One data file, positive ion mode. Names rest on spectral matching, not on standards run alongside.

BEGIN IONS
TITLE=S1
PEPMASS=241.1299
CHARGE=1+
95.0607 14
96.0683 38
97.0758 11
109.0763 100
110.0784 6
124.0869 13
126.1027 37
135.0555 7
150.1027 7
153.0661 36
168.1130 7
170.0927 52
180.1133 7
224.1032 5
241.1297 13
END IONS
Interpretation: Putatively Anserine (C10H16N4O3, [M+H]+): C(O)(CCN)=NC(Cc1cncn1C)C(=O)O A positional isomer or stereoisomer could give the same spectrum. Elutes at 12 s.
Fragment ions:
m/z 95.0607 C5H7N2+ (*Cc1cncn1C)
m/z 97.0758 C5H9N2+ (*Cc1cncn1C)
m/z 109.0763 C6H9N2+
m/z 124.0869 C6H10N3+
m/z 126.1027 C6H12N3+
m/z 135.0555 C7H7N2O+
m/z 150.1027 C8H12N3+ loss of C2H5NO3
m/z 153.0661 C7H9N2O2+ (*C(Cc1cncn1C)C(=O)O)
m/z 168.1130 C8H14N3O+ loss of C2H3NO2
m/z 170.0927 C7H12N3O2+ loss of C3H5NO
m/z 180.1133 C9H14N3O+ loss of CH3NO2
m/z 224.1032 C10H14N3O3+ loss of NH3
m/z 241.1297 C10H17N4O3+ precursor

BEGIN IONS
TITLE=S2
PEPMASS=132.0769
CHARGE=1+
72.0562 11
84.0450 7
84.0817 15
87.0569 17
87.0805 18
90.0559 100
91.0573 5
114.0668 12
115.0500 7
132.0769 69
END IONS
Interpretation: Ion C4H10N3O2+, likely [M+H]+ of C4H9N3O2; structure open. Elutes at 14 s.
Fragment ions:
m/z 90.0559 C3H8NO2+ loss of CH2N2
m/z 114.0668 C4H8N3O+ loss of H2O
m/z 115.0500 C4H7N2O2+ loss of NH3
m/z 132.0769 C4H10N3O2+ precursor
Chance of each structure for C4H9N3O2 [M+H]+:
Creatine, CN(CC(=O)O)C(=N)N, p=45%
2-carbamimidamidopropanoic acid, CC(NC(=N)N)C(=O)O, p=10%
2-[[(E)-aminomethylideneamino]-methylamino]acetic acid, CN(CC(=O)O)N=CN, p=3%
something else, p=42%

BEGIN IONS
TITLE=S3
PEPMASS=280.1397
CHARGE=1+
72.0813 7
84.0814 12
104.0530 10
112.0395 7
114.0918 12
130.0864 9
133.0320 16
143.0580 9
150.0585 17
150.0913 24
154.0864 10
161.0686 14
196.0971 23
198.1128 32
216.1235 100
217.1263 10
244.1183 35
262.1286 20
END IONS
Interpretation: Ion C11H22NO7+, likely [M+H]+ of C11H21NO7; structure open. Class: Carboxylic acids and derivatives. Elutes at 20 s.
Fragment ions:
m/z 72.0813 C4H10N+
m/z 84.0814 C5H10N+
m/z 112.0395 C5H6NO2+
m/z 114.0918 C6H12NO+
m/z 130.0864 C6H12NO2+
m/z 150.0913 C9H12NO+
m/z 154.0864 C8H12NO2+
m/z 196.0971 C10H14NO3+ loss of CH8O4
m/z 198.1128 C10H16NO3+ loss of CH6O4
m/z 216.1235 C10H18NO4+ loss of CH2O2 + H2O
m/z 244.1183 C11H18NO5+ loss of 2 H2O
m/z 262.1286 C11H20NO6+ loss of H2O
Chance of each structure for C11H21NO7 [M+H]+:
CC(C)C(NCC(=O)C(O)C(O)C(O)CO)C(=O)O, p=22%
N-(1-Deoxy-1-fructosyl)valine, CC(C)C(NCC1(O)OC(CO)C(O)C1O)C(=O)O, p=20%
N-(1-deoxy-fructopyranos-1-yl)-valine betaine, CC(C)C(NCC1(O)OCC(O)C(O)C1O)C(=O)O, p=19%
CC(C)C(NC(C=O)C(O)C(O)C(O)CO)C(=O)O, p=8%
something else, p=31%

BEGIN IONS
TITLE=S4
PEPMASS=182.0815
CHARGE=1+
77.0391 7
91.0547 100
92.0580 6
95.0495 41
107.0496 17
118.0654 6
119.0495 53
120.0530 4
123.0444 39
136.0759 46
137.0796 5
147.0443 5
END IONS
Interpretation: Tyrosine, C9H11NO3, [M+H]+, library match (level 2). SMILES NC(Cc1ccc(O)cc1)C(=O)O A positional isomer or stereoisomer could give the same spectrum. Elutes at 23 s.
Fragment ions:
m/z 77.0391 C6H5+ phenyl
m/z 91.0547 C7H7+ benzyl/tropylium
m/z 95.0495 C6H7O+ (*c1ccc(O)cc1)
m/z 107.0496 C7H7O+ hydroxybenzyl
m/z 118.0654 C8H8N+ loss of CH2O2 + H2O
m/z 119.0495 C8H7O+ loss of CH5NO2
m/z 123.0444 C7H7O2+ loss of C2H5NO
m/z 136.0759 C8H10NO+ tyrosine immonium
m/z 147.0443 C9H7O2+ loss of H2O + NH3

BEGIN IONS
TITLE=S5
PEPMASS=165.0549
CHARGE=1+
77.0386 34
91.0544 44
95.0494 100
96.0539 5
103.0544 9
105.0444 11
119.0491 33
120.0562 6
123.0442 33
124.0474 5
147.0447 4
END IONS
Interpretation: The ion is C9H9O3+. Elutes at 23 s.
Fragment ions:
m/z 77.0386 C6H5+ loss of C3H4O3
m/z 91.0544 C7H7+ loss of C2H2O3
m/z 95.0494 C6H7O+ loss of C3H2O2
m/z 103.0544 C8H7+ loss of CH2O3
m/z 119.0491 C8H7O+ loss of CH2O2
m/z 123.0442 C7H7O2+ loss of C2H2O
m/z 147.0447 C9H7O2+ loss of H2O

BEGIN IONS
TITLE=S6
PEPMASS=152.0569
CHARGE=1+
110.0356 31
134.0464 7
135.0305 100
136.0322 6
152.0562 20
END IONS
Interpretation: [M+H]+, C5H5N5O, Nc1nc(=O)c2[nH]cnc2[nH]1, guanine [level 2] Stereochemistry is not determined. Elutes at 29 s.
Fragment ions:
m/z 110.0356 C4H4N3O+ loss of CH2N2
m/z 134.0464 C5H4N5+ loss of H2O
m/z 135.0305 C5H3N4O+ loss of NH3
m/z 152.0562 C5H6N5O+ precursor

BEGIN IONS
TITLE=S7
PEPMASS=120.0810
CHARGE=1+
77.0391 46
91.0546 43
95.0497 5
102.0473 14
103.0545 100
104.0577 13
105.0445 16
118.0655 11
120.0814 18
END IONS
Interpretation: The ion is C8H10N+. Elutes at 41 s.
Fragment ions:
m/z 77.0391 C6H5+ loss of C2H5N
m/z 91.0546 C7H7+ loss of CH3N
m/z 102.0473 C8H6+•
m/z 103.0545 C8H7+ loss of NH3
m/z 120.0814 C8H10N+ precursor

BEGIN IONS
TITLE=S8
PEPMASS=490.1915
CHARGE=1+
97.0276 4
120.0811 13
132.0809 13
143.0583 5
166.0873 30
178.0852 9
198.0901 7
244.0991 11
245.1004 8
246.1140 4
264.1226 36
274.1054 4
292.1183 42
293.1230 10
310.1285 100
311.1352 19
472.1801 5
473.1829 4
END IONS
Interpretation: Ion C21H32NO12+, likely [M+H]+ of C21H31NO12; structure open. Elutes at 53 s.
Fragment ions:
m/z 120.0811 C8H10N+
m/z 132.0809 C9H10N+
m/z 166.0873 C9H12NO2+
m/z 246.1140 C14H16NO3+
m/z 264.1226 C14H18NO4+
m/z 292.1183 C15H18NO5+
m/z 310.1285 C15H20NO6+
m/z 311.1352 C12H23O9+
Chance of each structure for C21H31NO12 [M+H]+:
O=C(O)C(Cc1ccccc1)NCC1(O)OCC(O)C(OC2OC(CO)C(O)C(O)C2O)C1O, p=24%
O=C(O)C(Cc1ccccc1)NCC1(O)OC(CO)C(OC2OC(CO)C(O)C(O)C2O)C1O (in silico), p=6%
something else, p=70%

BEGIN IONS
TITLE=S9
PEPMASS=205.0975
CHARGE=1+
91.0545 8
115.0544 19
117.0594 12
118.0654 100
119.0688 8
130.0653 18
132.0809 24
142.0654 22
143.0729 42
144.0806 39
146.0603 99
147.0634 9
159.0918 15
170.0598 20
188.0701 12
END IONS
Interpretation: [M+H]+, C11H12N2O2, NC(Cc1c[nH]c2ccccc12)C(=O)O, Tryptophan [level 2]. Elutes at 93 s.
Fragment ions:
m/z 91.0545 C7H7+
m/z 115.0544 C9H7+ loss of C2H6N2O2
m/z 118.0654 C8H8N+ (*c1c[nH]c2ccccc12)
m/z 130.0653 C9H8N+ indolylmethyl (quinolinium)
m/z 132.0809 C9H10N+ (*Cc1c[nH]c2ccccc12)
m/z 142.0654 C10H8N+ loss of CH5NO2
m/z 143.0729 C10H9N+•
m/z 144.0806 C10H10N+ loss of CH3NO2
m/z 146.0603 C9H8NO+ loss of C2H5NO
m/z 159.0918 C10H11N2+ tryptophan immonium
m/z 170.0598 C11H8NO+ loss of H2O + NH3
m/z 188.0701 C11H10NO2+ loss of NH3

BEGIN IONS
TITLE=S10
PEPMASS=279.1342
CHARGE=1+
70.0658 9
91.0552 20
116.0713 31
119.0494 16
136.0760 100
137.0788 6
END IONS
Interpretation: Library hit: tyrosyl-proline; C14H18N2O4; [M+H]+; NC(Cc1ccc(O)cc1)C(=O)N1CCCC1C(=O)O. Elutes at 94 s.
Fragment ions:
m/z 70.0658 C4H8N+ pyrrolinium (proline/pyrrolidine immonium)
m/z 91.0552 C7H7+ benzyl/tropylium
m/z 116.0713 C5H10NO2+ (*N1CCCC1C(=O)O)
m/z 119.0494 C8H7O+
m/z 136.0760 C8H10NO+ tyrosine immonium

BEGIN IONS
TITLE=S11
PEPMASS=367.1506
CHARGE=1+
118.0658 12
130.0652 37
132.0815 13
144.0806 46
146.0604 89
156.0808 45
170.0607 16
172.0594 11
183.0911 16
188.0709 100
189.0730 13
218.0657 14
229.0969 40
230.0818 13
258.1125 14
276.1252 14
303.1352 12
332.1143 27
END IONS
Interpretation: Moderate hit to 1-beta-D-Glucopyranosyl-L-tryptophan, NC(Cc1cn(C2OC(CO)C(O)C(O)C2O)c2ccccc12)C(=O)O; C17H22N2O7 as [M+H]+. The formula is firmer than the structure. Elutes at 97 s.
Fragment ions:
m/z 118.0658 C8H8N+
m/z 130.0652 C9H8N+
m/z 132.0815 C9H10N+
m/z 144.0806 C10H10N+
m/z 146.0604 C9H8NO+
m/z 156.0808 C11H10N+
m/z 170.0607 C11H8NO+
m/z 188.0709 C11H10NO2+
m/z 218.0657 C8H12NO6+
m/z 229.0969 C13H13N2O2+
m/z 230.0818 C13H12NO3+
m/z 258.1125 C15H16NO3+
m/z 303.1352 C16H19N2O4+ loss of CH2O2 + H2O
m/z 332.1143 C17H18NO6+ loss of H2O + NH3

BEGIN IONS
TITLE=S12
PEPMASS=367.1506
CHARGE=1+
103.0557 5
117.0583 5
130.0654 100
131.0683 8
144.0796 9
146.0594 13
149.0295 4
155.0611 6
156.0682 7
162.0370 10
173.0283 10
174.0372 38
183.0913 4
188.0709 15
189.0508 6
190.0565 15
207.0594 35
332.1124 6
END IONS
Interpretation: Ion C17H23N2O7+, likely [M+H]+ of C17H22N2O7; structure open. Elutes at 108 s.
Fragment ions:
m/z 130.0654 C9H8N+
m/z 146.0594 C9H8NO+
m/z 155.0611 C10H7N2+
m/z 183.0913 C12H11N2+
m/z 188.0709 C11H10NO2+
m/z 189.0508 C6H9N2O5+
m/z 332.1124 C17H18NO6+ loss of H2O + NH3

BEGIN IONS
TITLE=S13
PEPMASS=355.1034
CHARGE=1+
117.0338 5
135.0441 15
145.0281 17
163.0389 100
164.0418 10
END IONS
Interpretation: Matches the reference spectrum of Chlorogenic Acid. Formula C16H18O9, ion [M+H]+, structure C(=Cc1ccc(O)c(O)c1)C(=O)OC1CC(O)(C(=O)O)CC(O)C1O. Alternative with the same formula: Cryptochlorogenic acid (O=C(C=Cc1ccc(O)c(O)c1)OC1C(O)CC(O)(C(=O)O)CC1O). Elutes at 116 s.
Fragment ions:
m/z 117.0338 C8H5O+
m/z 135.0441 C8H7O2+
m/z 145.0281 C9H5O2+
m/z 163.0389 C9H7O3+

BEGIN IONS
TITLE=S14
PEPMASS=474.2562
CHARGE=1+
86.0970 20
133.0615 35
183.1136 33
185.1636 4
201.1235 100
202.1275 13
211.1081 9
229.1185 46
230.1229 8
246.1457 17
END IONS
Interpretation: The ion is C20H36N5O8+. Elutes at 144 s.
Fragment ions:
m/z 86.0970 C5H12N+
m/z 133.0615 C4H9N2O3+
m/z 183.1136 C9H15N2O2+
m/z 201.1235 C9H17N2O3+
m/z 211.1081 C10H15N2O3+
m/z 229.1185 C10H17N2O4+
m/z 246.1457 C10H20N3O4+

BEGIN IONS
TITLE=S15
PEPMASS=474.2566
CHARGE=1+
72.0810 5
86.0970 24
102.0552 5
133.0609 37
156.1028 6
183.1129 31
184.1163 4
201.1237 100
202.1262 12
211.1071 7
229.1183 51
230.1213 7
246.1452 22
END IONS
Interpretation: The ion is C20H36N5O8+. Elutes at 145 s.
Fragment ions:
m/z 72.0810 C4H10N+
m/z 86.0970 C5H12N+
m/z 102.0552 C4H8NO2+
m/z 133.0609 C4H9N2O3+
m/z 156.1028 C8H14NO2+
m/z 183.1129 C9H15N2O2+
m/z 201.1237 C9H17N2O3+
m/z 229.1183 C10H17N2O4+
m/z 246.1452 C10H20N3O4+

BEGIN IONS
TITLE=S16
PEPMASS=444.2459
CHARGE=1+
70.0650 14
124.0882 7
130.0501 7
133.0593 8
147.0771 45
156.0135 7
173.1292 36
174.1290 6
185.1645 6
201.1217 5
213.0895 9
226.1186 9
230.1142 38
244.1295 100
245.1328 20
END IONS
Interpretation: Ion C19H34N5O7+, likely [M+H]+ of C19H33N5O7; structure open. Elutes at 164 s.
Fragment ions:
m/z 70.0650 C4H8N+
m/z 130.0501 C5H8NO3+
m/z 147.0771 C5H11N2O3+
m/z 156.0135 C2H6NO7+
m/z 173.1292 C8H17N2O2+
m/z 174.1290 C12H16N+
m/z 185.1645 C10H21N2O+
m/z 226.1186 C10H16N3O3+
m/z 230.1142 C9H16N3O4+
m/z 244.1295 C10H18N3O4+
Chance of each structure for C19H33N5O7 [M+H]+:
CCC(C)C(NC(=O)C(N)CO)C(=O)N1CCCC1C(=O)NC(CCC(N)=O)C(=O)O (in silico), p=13%
CC(C)CC(NC(=O)C(N)CO)C(=O)N1CCCC1C(=O)NC(CCC(N)=O)C(=O)O (in silico), p=6%
something else, p=81%

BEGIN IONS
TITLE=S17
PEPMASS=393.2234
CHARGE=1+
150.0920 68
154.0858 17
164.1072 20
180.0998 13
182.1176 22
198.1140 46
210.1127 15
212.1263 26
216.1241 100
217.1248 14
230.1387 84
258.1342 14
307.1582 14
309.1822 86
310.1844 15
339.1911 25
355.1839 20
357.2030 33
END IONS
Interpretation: Ion C17H33N2O8+, likely [M+H]+ of C17H32N2O8; structure open. Elutes at 169 s.
Fragment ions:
m/z 150.0920 C9H12NO+
m/z 154.0858 C8H12NO2+
m/z 164.1072 C10H14NO+
m/z 182.1176 C10H16NO2+
m/z 210.1127 C11H16NO3+
m/z 216.1241 C10H18NO4+
m/z 230.1387 C11H20NO4+
m/z 258.1342 C12H20NO5+
m/z 309.1822 C16H25N2O4+ loss of CH8O4
m/z 339.1911 C17H27N2O5+ loss of 3 H2O
m/z 357.2030 C17H29N2O6+ loss of 2 H2O

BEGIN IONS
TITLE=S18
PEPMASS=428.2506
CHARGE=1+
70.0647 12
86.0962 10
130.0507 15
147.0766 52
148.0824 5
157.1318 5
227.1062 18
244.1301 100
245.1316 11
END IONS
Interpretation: Ion C19H34N5O6+, likely [M+H]+ of C19H33N5O6; structure open. Elutes at 172 s.
Fragment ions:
m/z 70.0647 C4H8N+
m/z 86.0962 C5H12N+
m/z 130.0507 C5H8NO3+
m/z 147.0766 C5H11N2O3+
m/z 227.1062 C13H13N3O+•
m/z 244.1301 C10H18N3O4+
Chance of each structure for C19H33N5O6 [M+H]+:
CCC(C)C(NC(=O)C(C)N)C(=O)N1CCCC1C(=O)NC(CCC(N)=O)C(=O)O (in silico), p=10%
CC(C)CC(NC(=O)C(C)N)C(=O)N1CCCC1C(=O)NC(CCC(N)=O)C(=O)O (in silico), p=7%
something else, p=83%

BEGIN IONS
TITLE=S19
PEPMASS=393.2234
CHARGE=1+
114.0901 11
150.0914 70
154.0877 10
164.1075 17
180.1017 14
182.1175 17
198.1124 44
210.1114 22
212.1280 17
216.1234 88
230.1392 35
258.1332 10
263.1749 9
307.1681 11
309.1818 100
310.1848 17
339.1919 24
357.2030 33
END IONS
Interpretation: The ion is C17H33N2O8+. Elutes at 173 s.
Fragment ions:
m/z 150.0914 C9H12NO+
m/z 164.1075 C10H14NO+
m/z 180.1017 C10H14NO2+
m/z 182.1175 C10H16NO2+
m/z 198.1124 C10H16NO3+
m/z 212.1280 C11H18NO3+
m/z 216.1234 C10H18NO4+
m/z 230.1392 C11H20NO4+
m/z 258.1332 C12H20NO5+
m/z 309.1818 C16H25N2O4+ loss of CH8O4
m/z 339.1919 C17H27N2O5+ loss of 3 H2O
m/z 357.2030 C17H29N2O6+ loss of 2 H2O

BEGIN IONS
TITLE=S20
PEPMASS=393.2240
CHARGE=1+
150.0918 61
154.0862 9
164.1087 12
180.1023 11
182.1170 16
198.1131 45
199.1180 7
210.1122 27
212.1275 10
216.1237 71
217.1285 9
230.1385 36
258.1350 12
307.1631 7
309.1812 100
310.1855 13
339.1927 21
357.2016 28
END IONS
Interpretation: Ion C17H33N2O8+, likely [M+H]+ of C17H32N2O8; structure open. Elutes at 175 s.
Fragment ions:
m/z 150.0918 C9H12NO+
m/z 154.0862 C8H12NO2+
m/z 180.1023 C10H14NO2+
m/z 198.1131 C10H16NO3+
m/z 210.1122 C11H16NO3+
m/z 216.1237 C10H18NO4+
m/z 230.1385 C11H20NO4+
m/z 258.1350 C12H20NO5+
m/z 309.1812 C16H25N2O4+ loss of CH8O4
m/z 339.1927 C17H27N2O5+ loss of 3 H2O
m/z 357.2016 C17H29N2O6+ loss of 2 H2O

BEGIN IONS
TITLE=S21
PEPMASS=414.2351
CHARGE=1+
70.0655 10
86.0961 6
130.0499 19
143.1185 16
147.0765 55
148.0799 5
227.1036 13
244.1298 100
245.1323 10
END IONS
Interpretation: Ion C18H32N5O6+, likely [M+H]+ of C18H31N5O6; structure open. Class: Polypeptides. Elutes at 177 s.
Fragment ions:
m/z 70.0655 C4H8N+
m/z 86.0961 C5H12N+
m/z 130.0499 C5H8NO3+
m/z 143.1185 C7H15N2O+
m/z 147.0765 C5H11N2O3+
m/z 227.1036 C10H15N2O4+
m/z 244.1298 C10H18N3O4+
Chance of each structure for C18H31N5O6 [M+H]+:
CC(C)CC(NC(=O)CN)C(=O)N1CCCC1C(=O)NC(CCC(N)=O)C(=O)O (in silico), p=6%
CCC(C)C(NC(=O)CN)C(=O)N1CCCC1C(=O)NC(CCC(N)=O)C(=O)O (in silico), p=5%
something else, p=89%

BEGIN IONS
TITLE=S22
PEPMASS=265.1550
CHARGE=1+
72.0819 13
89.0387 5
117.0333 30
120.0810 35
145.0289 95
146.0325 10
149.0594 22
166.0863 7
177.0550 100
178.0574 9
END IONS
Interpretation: Tentative: Feruloylputrescine (C14H20N2O3, [M+H]+), COc1cc(C=CC(=O)NCCCCN)ccc1O, or a close isomer. Elutes at 191 s.
Fragment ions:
m/z 72.0819 C4H10N+
m/z 89.0387 C7H5+
m/z 117.0333 C8H5O+
m/z 145.0289 C9H5O2+
m/z 149.0594 C9H9O2+
m/z 177.0550 C10H9O3+ loss of C4H12N2

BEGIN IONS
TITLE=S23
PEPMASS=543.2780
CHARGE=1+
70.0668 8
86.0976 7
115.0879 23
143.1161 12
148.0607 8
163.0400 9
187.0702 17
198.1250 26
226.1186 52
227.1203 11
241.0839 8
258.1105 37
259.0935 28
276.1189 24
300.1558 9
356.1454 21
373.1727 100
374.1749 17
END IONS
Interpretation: Ion C23H39N6O9+, likely [M+H]+ of C23H38N6O9; structure open. Elutes at 195 s.
Fragment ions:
m/z 86.0976 C5H12N+
m/z 115.0879 C5H11N2O+
m/z 148.0607 C5H10NO4+
m/z 163.0400 C9H7O3+
m/z 187.0702 C5H9N5O3+•
m/z 198.1250 C9H16N3O2+
m/z 226.1186 C10H16N3O3+
m/z 241.0839 C11H9N6O+
m/z 258.1105 C12H18O6+•
m/z 276.1189 C10H18N3O6+
m/z 300.1558 C13H22N3O5+
m/z 356.1454 C15H22N3O7+
m/z 373.1727 C15H25N4O7+

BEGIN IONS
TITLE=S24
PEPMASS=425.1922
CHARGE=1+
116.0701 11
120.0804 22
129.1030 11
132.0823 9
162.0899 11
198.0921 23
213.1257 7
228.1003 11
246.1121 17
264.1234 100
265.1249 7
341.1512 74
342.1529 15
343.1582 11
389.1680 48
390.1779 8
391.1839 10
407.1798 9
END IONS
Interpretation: Ion C20H29N2O8+, likely [M+H]+ of C20H28N2O8; structure open. Elutes at 198 s.
Fragment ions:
m/z 116.0701 C5H10NO2+
m/z 120.0804 C8H10N+
m/z 129.1030 C6H13N2O+
m/z 198.0921 C13H12NO+
m/z 228.1003 C11H16O5+•
m/z 246.1121 C14H16NO3+
m/z 264.1234 C14H18NO4+
m/z 341.1512 C19H21N2O4+ loss of CH8O4
Chance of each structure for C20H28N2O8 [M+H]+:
O=C(CNC(Cc1ccccc1)C(=O)N1CCCC1C(=O)O)C(O)C(O)C(O)CO (in silico), p=19%
O=C(O)C1CCCN1C(=O)C(Cc1ccccc1)NCC1(O)OC(CO)C(O)C1O (in silico), p=4%
something else, p=77%

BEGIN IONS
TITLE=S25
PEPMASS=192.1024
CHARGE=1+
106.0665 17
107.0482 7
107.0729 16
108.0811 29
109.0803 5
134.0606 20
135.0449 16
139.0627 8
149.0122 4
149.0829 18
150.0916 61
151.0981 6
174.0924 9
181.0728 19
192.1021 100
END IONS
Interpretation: The ion is C11H14NO2+. Elutes at 207 s.
Fragment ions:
m/z 107.0729 C7H9N+•
m/z 108.0811 C7H10N+ loss of C4H4O2
m/z 134.0606 C8H8NO+ loss of C3H6O
m/z 135.0449 C8H7O2+ loss of C3H7N
m/z 139.0627 C7H9NO2+•
m/z 150.0916 C9H12NO+ loss of C2H2O
m/z 174.0924 C11H12NO+ loss of H2O
m/z 192.1021 C11H14NO2+ precursor

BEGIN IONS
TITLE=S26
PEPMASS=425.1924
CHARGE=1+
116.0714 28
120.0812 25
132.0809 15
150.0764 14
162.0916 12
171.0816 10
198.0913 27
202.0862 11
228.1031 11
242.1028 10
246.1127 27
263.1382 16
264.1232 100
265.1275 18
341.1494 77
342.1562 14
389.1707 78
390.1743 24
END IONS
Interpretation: Ion C20H29N2O8+, likely [M+H]+ of C20H28N2O8; structure open. Elutes at 208 s.
Fragment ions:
m/z 116.0714 C5H10NO2+
m/z 120.0812 C8H10N+
m/z 132.0809 C9H10N+
m/z 150.0764 C5H12NO4+
m/z 162.0916 C10H12NO+
m/z 171.0816 C12H11O+
m/z 198.0913 C13H12NO+
m/z 202.0862 C12H12NO2+
m/z 228.1031 C14H14NO2+
m/z 242.1028 C11H16NO5+
m/z 246.1127 C14H16NO3+
m/z 264.1232 C14H18NO4+
m/z 341.1494 C19H21N2O4+ loss of CH8O4
m/z 342.1562 C16H24NO7+ loss of C4H5NO
m/z 389.1707 C20H25N2O6+ loss of 2 H2O
Chance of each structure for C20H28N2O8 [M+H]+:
O=C(CNC(Cc1ccccc1)C(=O)N1CCCC1C(=O)O)C(O)C(O)C(O)CO (in silico), p=19%
O=C(O)C1CCCN1C(=O)C(Cc1ccccc1)NCC1(O)OC(CO)C(O)C1O (in silico), p=4%
something else, p=77%

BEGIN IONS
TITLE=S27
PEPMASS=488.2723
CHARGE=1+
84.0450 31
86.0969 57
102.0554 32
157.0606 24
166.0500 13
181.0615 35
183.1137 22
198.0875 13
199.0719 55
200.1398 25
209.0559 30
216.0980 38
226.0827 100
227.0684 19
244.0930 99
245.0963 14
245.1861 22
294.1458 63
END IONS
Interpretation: Ion C21H38N5O8+, likely [M+H]+ of C21H37N5O8; structure open. Class: Polypeptides. Elutes at 232 s.
Fragment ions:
m/z 84.0450 C4H6NO+
m/z 86.0969 C5H12N+
m/z 102.0554 C4H8NO2+
m/z 157.0606 C6H9N2O3+
m/z 166.0500 C8H8NO3+
m/z 181.0615 C8H9N2O3+
m/z 183.1137 C9H15N2O2+
m/z 198.0875 C8H12N3O3+
m/z 199.0719 C8H11N2O4+
m/z 200.1398 C9H18N3O2+
m/z 209.0559 C9H9N2O4+
m/z 216.0980 C8H14N3O4+
m/z 226.0827 C9H12N3O4+
m/z 244.0930 C9H14N3O5+
m/z 245.1861 C12H25N2O3+
m/z 294.1458 C14H20N3O4+
Chance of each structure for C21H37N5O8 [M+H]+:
CC(C)CC(NC(=O)C(CC(C)C)NC(=O)C(CC(N)=O)NC(=O)C(N)CCC(=O)O)C(=O)O (in silico), p=6%
CCC(C)C(NC(=O)C(CC(N)=O)NC(=O)C(N)CCC(=O)O)C(=O)NC(CC(C)C)C(=O)O (in silico), p=5%
CCC(C)C(NC(=O)C(CC(C)C)NC(=O)C(CC(N)=O)NC(=O)C(N)CCC(=O)O)C(=O)O (in silico), p=3%
something else, p=86%

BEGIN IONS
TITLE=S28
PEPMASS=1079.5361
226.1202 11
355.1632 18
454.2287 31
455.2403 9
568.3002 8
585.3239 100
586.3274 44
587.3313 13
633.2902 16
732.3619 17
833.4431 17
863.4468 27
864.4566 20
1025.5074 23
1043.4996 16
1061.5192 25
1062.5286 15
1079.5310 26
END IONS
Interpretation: Not annotated. Elutes at 249 s.

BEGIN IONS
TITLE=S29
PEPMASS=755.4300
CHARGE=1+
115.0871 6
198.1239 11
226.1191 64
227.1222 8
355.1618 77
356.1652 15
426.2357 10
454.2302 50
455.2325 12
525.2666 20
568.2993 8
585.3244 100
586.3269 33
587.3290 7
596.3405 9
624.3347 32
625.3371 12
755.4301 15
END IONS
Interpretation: Ion C34H59N8O11+, likely [M+H]+ of C34H58N8O11; structure open. Elutes at 250 s.
Fragment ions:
m/z 115.0871 C5H11N2O+
m/z 198.1239 C9H16N3O2+
m/z 226.1191 C10H16N3O3+
m/z 525.2666 C23H37N6O8+
m/z 568.2993 C26H42N5O9+
m/z 585.3244 C26H45N6O9+
m/z 596.3405 C27H46N7O8+
m/z 624.3347 C28H46N7O9+
m/z 755.4301 C34H59N8O11+ precursor

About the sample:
Source given for the study: food metagenome
Instrument: maXis
Preparation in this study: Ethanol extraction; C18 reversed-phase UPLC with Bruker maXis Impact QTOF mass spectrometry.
Material: food
Method: C18 RP-UPLC, Bruker maXis Impact QTOF
Extract: ethanol
Study: ONR - Human Diet - QTOF
Keywords: food
Accession: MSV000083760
